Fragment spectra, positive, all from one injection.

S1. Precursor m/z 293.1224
minor (4-15%): 257.1013 [C12H17O6+] / 201.0753 [C9H13O5+] / 83.0495 [C5H7O+] / 75.0445 [C3H7O2+]
major (15-50%): 293.1224 [C12H21O8+ (precursor)] / 147.0649 [C6H11O4+] / 275.1118 [C12H19O7+] / 111.0442 [C6H7O2+] / 71.0496 [C4H7O+] / 153.0543 [C8H9O3+] / 239.0909 [C12H15O5+] / 171.0648 [C8H11O4+]
dominant (50-100%): 85.0288 [C4H5O2+] / 129.0545 [C6H9O3+]
Result: Composition C12H21O8+; not identified further. RT = 8.0 min

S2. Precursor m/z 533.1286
trace (0-4%): 136.0518 / 295.0594
minor (4-15%): 297.0749 [C17H13O5+] / 161.0228 [C9H5O3+] / 187.0388 [C11H7O3+]
major (15-50%): 163.0386 [C9H7O3+]
dominant (50-100%): 341.0648 [C18H13O7+] / 323.0542 [C18H11O6+]
Result: C25H25O13+; most likely C25H24O13 as [M+H]+. No structure assigned. RT = 6.8 min.
Structure candidates for C25H24O13 [M+H]+, most likely first: O=C(C=Cc1ccc2c(c1)OC(C(=O)O)C(c1ccc(O)c(O)c1)O2)OC1CC(O)(C(=O)O)CC(O)C1O (in silico) (16%); something else (84%)

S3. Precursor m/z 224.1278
trace (0-4%): 155.9747 / 93.0702 / 60.0814
minor (4-15%): 200.9720 / 121.0647 [C8H9O+] / 58.0657 [C3H8N+] / 177.9560
dominant (50-100%): 224.1276 [C12H18NO3+ (precursor)] / 165.0543 [C9H9O3+]
Result: Composition C12H18NO3+; not identified further. RT = 1.8 min.
Structure candidates for C12H18NO3 [M]+, most likely first: 4-Hydroxybenzoylcholine, C[N+](C)(C)CCOC(=O)c1ccc(O)cc1 (10%); something else (90%)

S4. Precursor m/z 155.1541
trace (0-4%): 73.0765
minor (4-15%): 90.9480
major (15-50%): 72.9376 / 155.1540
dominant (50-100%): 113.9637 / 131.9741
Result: No confident match or formula. RT = 3.2 min

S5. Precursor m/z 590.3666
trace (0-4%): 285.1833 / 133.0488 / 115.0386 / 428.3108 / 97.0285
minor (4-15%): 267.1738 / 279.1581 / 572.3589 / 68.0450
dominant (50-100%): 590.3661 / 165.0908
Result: No annotation. RT = 8.2 min

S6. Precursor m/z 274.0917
trace (0-4%): 210.0762 / 114.0548
minor (4-15%): 192.0650 [C10H10NO3+] / 109.0285 [C6H5O2+] / 127.0387 [C6H7O3+] / 164.0700 [C9H10NO2+] / 84.0446 [C4H6NO+]
major (15-50%): 97.0286 [C5H5O2+] / 256.0808 [C11H14NO6+] / 226.0704 [C10H12NO5+] / 274.0915 [C11H16NO7+ (precursor)] / 142.0496 [C6H8NO3+]
dominant (50-100%): 130.0497 [C5H8NO3+] / 238.0703 [C11H12NO5+]
Result: Composition C11H16NO7+; not identified further. RT = 1.0 min.
Structure candidates for C11H17NO8 [M+H-H2O]+, most likely first: N-Fructosyl pyroglutamate, O=C(O)C1CCC(=O)N1CC1(O)OC(CO)C(O)C1O (12%); O=C(O)C1CCC(=O)N1CC1(O)OCC(O)C(O)C1O (7%); O=C(CN1C(=O)CCC1C(=O)O)C(O)C(O)C(O)CO (4%); something else (77%)

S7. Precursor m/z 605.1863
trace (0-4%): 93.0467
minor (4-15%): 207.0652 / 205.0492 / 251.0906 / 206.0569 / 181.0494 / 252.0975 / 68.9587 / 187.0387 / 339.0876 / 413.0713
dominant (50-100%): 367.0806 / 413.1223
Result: No annotation. RT = 9.6 min

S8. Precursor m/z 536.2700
minor (4-15%): 357.1899 [C18H29O7+] / 73.0288 [C3H5O2+] / 145.0494 [C6H9O4+] / 133.0495 [C5H9O4+] / 207.1373 [C13H19O2+] / 85.0288 [C4H5O2+] / 97.0287 [C5H5O2+] / 387.1992 / 127.0391 [C6H7O3+] / 68.9273
major (15-50%): 181.1216 [C11H17O2+] / 536.2730 [C24H42NO12+ (precursor)]
dominant (50-100%): 225.1481 [C13H21O3+] / 123.0804 [C8H11O+]
Result: C24H42NO12+; most likely C24H38O12 as [M+NH4]+. No structure assigned. RT = 6.8 min

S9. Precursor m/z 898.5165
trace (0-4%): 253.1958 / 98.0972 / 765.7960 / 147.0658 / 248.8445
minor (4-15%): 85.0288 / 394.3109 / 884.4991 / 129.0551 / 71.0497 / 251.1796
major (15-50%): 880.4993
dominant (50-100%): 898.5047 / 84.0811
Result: No annotation. RT = 7.9 min

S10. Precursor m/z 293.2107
minor (4-15%): 189.1118 / 257.1898 [C18H25O+] / 133.1011 [C10H13+] / 125.0960 [C8H13O+] / 147.1166 [C11H15+] / 81.0703 [C6H9+] / 119.0855 [C9H11+] / 97.0651 [C6H9O+] / 95.0858 [C7H11+] / 149.0958 [C10H13O+] / 121.1012 [C9H13+]
major (15-50%): 107.0857 [C8H11+]
dominant (50-100%): 275.2000 [C18H27O2+] / 293.2103 [C18H29O3+ (precursor)]
Result: Composition C18H29O3+; not identified further. RT = 9.9 min

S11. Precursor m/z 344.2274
minor (4-15%): 177.1118 [C8H17O4+] / 344.2283 [C14H34NO8+ (precursor)]
major (15-50%): 89.0600 [C4H9O2+] / 133.0858 [C6H13O3+]
dominant (50-100%): 327.2006 [C14H31O8+]
Result: [M+NH4]+ of C14H30O8: heptaethylene glycol, OCCOCCOCCOCCOCCOCCOCCO. Class: Organooxygen compounds. RT = 3.7 min.
Structure candidates for C14H30O8 [M+NH4]+, most likely first: heptaethylene glycol, OCCOCCOCCOCCOCCOCCOCCO (94%); something else (6%)

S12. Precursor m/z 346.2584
minor (4-15%): 189.1120 / 195.1379 / 107.0857 [C8H11+] / 109.1014 [C8H13+] / 125.0962 [C8H13O+] / 95.0857 / 67.0549 / 69.0705 / 149.1324 [C11H17+]
major (15-50%): 155.1065 [C9H15O2+] / 293.2106 [C18H29O3+] / 213.1477 [C12H21O3+]
dominant (50-100%): 173.1171 [C9H17O3+] / 275.2000 [C18H27O2+]
Result: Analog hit: FA 18:1;O3 | [M+NH4]+ | delta -2.0157 | -H2. Ion C18H36NO5+, neutral C18H32O5. The formula is firmer than the structure. RT = 9.8 min

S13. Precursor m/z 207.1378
minor (4-15%): 147.0437 / 161.1318 [C12H17+] / 119.0490 [C8H7O+] / 115.9642 / 165.1274 [C11H17O+] / 147.1165 [C11H15+] / 85.0651 [C5H9O+] / 119.0855 [C9H11+]
major (15-50%): 175.0388 / 123.0805 [C8H11O+] / 95.0858 [C7H11+] / 189.1272 [C13H17O+]
dominant (50-100%): 207.1376 [C13H19O2+ (precursor)] / 149.0959 [C10H13O+]
Result: Composition C13H19O2+; not identified further. RT = 5.1 min

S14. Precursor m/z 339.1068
trace (0-4%): 261.0762 / 137.0591 / 69.0340
minor (4-15%): 145.0284 [C9H5O2+]
major (15-50%): 207.0647 [C11H11O4+] / 339.1099 [C16H19O8+ (precursor)] / 321.0944
dominant (50-100%): 177.0543 [C10H9O3+]
Result: Composition C16H19O8+; not identified further. RT = 7.3 min

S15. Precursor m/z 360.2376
minor (4-15%): 157.0857 [C8H13O3+] / 189.1119 [C9H17O4+] / 271.1692 [C18H23O2+] / 342.1335
major (15-50%): 307.1898 [C18H27O4+] / 343.2101 / 139.0751 [C8H11O2+] / 203.1273 [C10H19O4+] / 187.1327 [C10H19O3+] / 289.1789 [C18H25O3+] / 139.1113 [C9H15O+]
dominant (50-100%): 185.1171 [C10H17O3+] / 69.0340 [C4H5O+] / 325.2005 [C18H29O5+]
Result: C18H34NO6+; most likely C18H30O6 as [M+NH4]+. No structure assigned. RT = 9.3 min

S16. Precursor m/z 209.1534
minor (4-15%): 83.0495 [C5H7O+] / 83.0859 [C6H11+] / 153.0908 [C9H13O2+] / 95.0493 [C6H7O+] / 55.0548 [C4H7+] / 99.0443 [C5H7O2+] / 109.1014 [C8H13+]
major (15-50%): 167.1428 [C11H19O+] / 163.1476 [C12H19+] / 151.1114 [C10H15O+] / 191.1428 [C13H19O+] / 107.0857 [C8H11+]
dominant (50-100%): 121.1012 [C9H13+] / 209.1531 [C13H21O2+ (precursor)]
Result: Composition C13H21O2+; not identified further. RT = 3.0 min

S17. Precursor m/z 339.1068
trace (0-4%): 69.0339
minor (4-15%): 321.0962 [C16H17O7+] / 145.0279 [C9H5O2+] / 127.0386 [C6H7O3+]
major (15-50%): 339.1079 [C16H19O8+ (precursor)] / 207.0645 [C11H11O4+]
dominant (50-100%): 177.0543 [C10H9O3+]
Result: Composition C16H19O8+; not identified further. RT = 8.4 min

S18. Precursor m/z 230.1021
trace (0-4%): 164.0704
minor (4-15%): 97.0286 [C5H5O2+] / 109.0285 [C6H5O2+]
major (15-50%): 230.1017 [C10H16NO5+ (precursor)]
dominant (50-100%): 194.0807 [C10H12NO3+] / 86.0603 [C4H8NO+] / 212.0912 [C10H14NO4+] / 182.0808 [C9H12NO3+] / 98.0602 [C5H8NO+]
Result: Composition C10H16NO5+; not identified further. RT = 1.3 min.
Structure candidates for C10H17NO6 [M+H-H2O]+, most likely first: 1-[(2,3,4,5-tetrahydroxyoxan-2-yl)methyl]pyrrolidin-2-one, O=C1CCCN1CC1(O)OCC(O)C(O)C1O (21%); O=C1CCCN1CC1(O)OC(CO)C(O)C1O (in silico) (8%); something else (71%)

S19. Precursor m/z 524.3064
minor (4-15%): 85.0287 [C4H5O2+] / 295.1006 / 115.0388 [C5H7O3+] / 73.0287 [C3H5O2+] / 97.0286 [C5H5O2+] / 145.0494 [C6H9O4+] / 259.0810 [C11H15O7+] / 121.1011 [C9H13+] / 127.0388 [C6H7O3+] / 133.0492 [C5H9O4+]
major (15-50%): 195.1742 [C13H23O+] / 375.2359
dominant (50-100%): 177.1635 [C13H21+] / 213.1847 [C13H25O2+]
Result: C24H46NO11+; most likely C24H42O11 as [M+NH4]+. No structure assigned. RT = 6.9 min

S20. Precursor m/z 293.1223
minor (4-15%): 83.0495 [C5H7O+] / 201.0754 [C9H13O5+] / 75.0445 [C3H7O2+] / 257.1016 [C12H17O6+]
major (15-50%): 147.0649 [C6H11O4+] / 293.1224 [C12H21O8+ (precursor)] / 71.0496 [C4H7O+] / 111.0441 [C6H7O2+] / 153.0544 [C8H9O3+] / 275.1118 [C12H19O7+] / 239.0908 [C12H15O5+] / 171.0648 [C8H11O4+]
dominant (50-100%): 85.0287 [C4H5O2+] / 129.0545 [C6H9O3+]
Result: Composition C12H21O8+; not identified further. RT = 8.4 min

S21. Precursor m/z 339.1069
trace (0-4%): 127.0387
minor (4-15%): 163.0386 [C9H7O3+] / 321.0962 [C16H17O7+] / 207.0650 [C11H11O4+] / 145.0280 [C9H5O2+]
major (15-50%): 339.1079 [C16H19O8+ (precursor)]
dominant (50-100%): 177.0543 [C10H9O3+]
Result: Composition C16H19O8+; not identified further. RT = 8.1 min

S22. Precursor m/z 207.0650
trace (0-4%): 192.0414 / 179.0703 [C10H11O3+] / 91.0545 [C7H7+ benzyl/tropylium]
minor (4-15%): 115.9641
major (15-50%): 147.0438 [C9H7O2+ coumaroyl acylium] / 119.0491 [C8H7O+]
dominant (50-100%): 175.0387 [C10H7O3+] / 207.0648 [C11H11O4+ (precursor)]
Result: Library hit: Sinapic acid; C11H12O5; [M+H-H2O]+; COc1cc(C=CC(=O)O)cc(OC)c1O. RT = 8.1 min

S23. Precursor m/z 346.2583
minor (4-15%): 93.0701 [C7H9+] / 213.1477 [C12H21O3+] / 217.1585 [C15H21O+] / 199.1486 [C15H19+] / 121.1016 [C9H13+] / 133.1009 [C10H13+] / 107.0852 [C8H11+] / 147.1167 [C11H15+] / 131.0857 [C10H11+] / 173.1320 [C13H17+]
major (15-50%): 293.2112 [C18H29O3+] / 253.1790 [C15H25O3+]
dominant (50-100%): 235.1690 [C15H23O2+] / 275.1999 [C18H27O2+]
Result: C18H36NO5+; most likely C18H32O5 as [M+NH4]+. No structure assigned. RT = 10.2 min

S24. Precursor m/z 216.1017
major (15-50%): 96.0446 [C5H6NO+]
dominant (50-100%): 121.0648 [C8H9O+] / 216.1016 [C13H14NO2+ (precursor)]
Result: C13H14NO2+; most likely C13H13NO2 as [M+H]+. No structure assigned. RT = 1.8 min

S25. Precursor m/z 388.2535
minor (4-15%): 68.0172
major (15-50%): 133.0858 [C6H13O3+] / 388.2538 [C16H38NO9+ (precursor)] / 177.1118 [C8H17O4+]
dominant (50-100%): 371.2267 [C16H35O9+] / 89.0600 [C4H9O2+]
Result: [M+NH4]+ of C16H34O9: Octaethylene glycol, OCCOCCOCCOCCOCCOCCOCCOCCO. RT = 4.9 min.
Structure candidates for C16H34O9 [M+NH4]+, most likely first: Octaethylene glycol, OCCOCCOCCOCCOCCOCCOCCOCCO (92%); something else (8%)

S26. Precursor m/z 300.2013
minor (4-15%): 177.1117
major (15-50%): 133.0856 [C6H13O3+]
dominant (50-100%): 283.1743 [C12H27O7+] / 89.0600 [C4H9O2+]
Result: [M+NH4]+ of C12H26O7: Hexaethylene glycol, OCCOCCOCCOCCOCCOCCO. Class: Organooxygen compounds. RT = 2.6 min.
Structure candidates for C12H26O7 [M+NH4]+, most likely first: Hexaethylene glycol, OCCOCCOCCOCCOCCOCCO (94%); something else (6%)

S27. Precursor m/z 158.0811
trace (0-4%): 123.0438 / 97.0650
minor (4-15%): 112.0757 [C6H10NO+] / 98.0602 [C5H8NO+] / 106.9921 / 122.0599 [C7H8NO+]
major (15-50%): 125.0024
dominant (50-100%): 140.0703 [C7H10NO2+] / 158.0809 [C7H12NO3+ (precursor)]
Result: Composition C7H12NO3+; not identified further. RT = 1.5 min.
Structure candidates for C7H11NO3 [M+H]+, most likely first: 3-(5-oxopyrrolidin-2-yl)propanoic acid, O=C(O)CCC1CCC(=O)N1 (28%); 2-methyl-6-oxopiperidine-3-carboxylic acid, CC1NC(=O)CCC1C(=O)O (4%); something else (68%)

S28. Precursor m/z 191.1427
trace (0-4%): 81.0702
minor (4-15%): 167.9766 / 69.0340 [C4H5O+] / 109.1012 [C8H13+] / 121.1011 [C9H13+] / 107.0492 [C7H7O+] / 163.1475 [C12H19+] / 135.0801 [C9H11O+]
major (15-50%): 173.1321 [C13H17+] / 137.0958 [C9H13O+] / 107.0856 [C8H11+] / 149.1321 [C11H17+]
dominant (50-100%): 133.1010 [C10H13+] / 191.1426 [C13H19O+ (precursor)]
Result: Composition C13H19O+; not identified further. RT = 7.1 min.
Structure candidates, most likely first: CC1=CC(=O)CC(C)(C)C1C=CC(C)O as [M+H-H2O]+ (9%); 4-(2,6,6-Trimethylcyclohexa-1,3-dienyl)but-3-en-2-one, CC(=O)C=CC1=C(C)C=CCC1(C)C as [M+H]+ (5%); CC(=O)C=CC1C(C)=CCC(O)C1(C)C as [M+H-H2O]+ (4%); Megastigmatrienone, C=CC=CC1C(C)=CC(=O)CC1(C)C as [M+H]+ (3%); something else (79%)

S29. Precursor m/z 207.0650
trace (0-4%): 189.1265 / 179.0699 [C10H11O3+] / 91.0546 [C7H7+ benzyl/tropylium]
minor (4-15%): 85.0287 / 115.9639 / 192.0417 / 123.1170
major (15-50%): 147.0438 [C9H7O2+ coumaroyl acylium] / 119.0491 [C8H7O+]
dominant (50-100%): 175.0387 [C10H7O3+] / 207.0648 [C11H11O4+ (precursor)]
Result: C11H12O5, seen as [M+H-H2O]+. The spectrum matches Sinapic acid, COc1cc(C=CC(=O)O)cc(OC)c1O (MSI level 2). RT = 7.9 min

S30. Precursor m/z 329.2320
minor (4-15%): 121.1010 [C9H13+] / 257.1906 [C18H25O+] / 85.0652 [C5H9O+] / 71.0495 [C4H7O+] / 329.2309 [C18H33O5+ (precursor)]
major (15-50%): 264.8727 / 282.8831 / 203.1272 [C10H19O4+] / 139.1114 [C9H15O+] / 109.1010 [C8H13+]
dominant (50-100%): 293.2104 [C18H29O3+] / 275.2000 [C18H27O2+] / 311.2211 [C18H31O4+] / 185.1170 [C10H17O3+]
Result: Composition C18H33O5+; not identified further. RT = 9.7 min

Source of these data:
Sample origin: Solanum swartzianum
MS platform: Q Exactive Plus
Preparation in this study: Herbarium plant material extracted; LC-MS/MS on Q Exactive Plus in positive mode.
Sample metadata: method: positive mode, Q Exactive Plus; material: herbarium plant specimen
Data set: RFA Herbarium Solanum samples 2018
Accession: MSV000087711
